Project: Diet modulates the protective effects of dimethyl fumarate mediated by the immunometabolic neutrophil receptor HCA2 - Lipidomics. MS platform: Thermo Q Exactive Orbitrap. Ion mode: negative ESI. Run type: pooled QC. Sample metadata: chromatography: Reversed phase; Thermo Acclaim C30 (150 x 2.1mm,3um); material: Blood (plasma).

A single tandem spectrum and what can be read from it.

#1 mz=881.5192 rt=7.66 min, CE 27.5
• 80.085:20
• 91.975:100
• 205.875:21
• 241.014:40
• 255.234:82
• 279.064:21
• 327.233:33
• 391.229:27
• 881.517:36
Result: Fragments are those of a phosphatidylinositol. Mass fits PI 16:0_22:6, C47H79O13P, as [M-H]-.
Peak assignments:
  881.517: C47H78O13P- precursor
  279.064: C10H16O7P-
  255.234: C16H31O2-
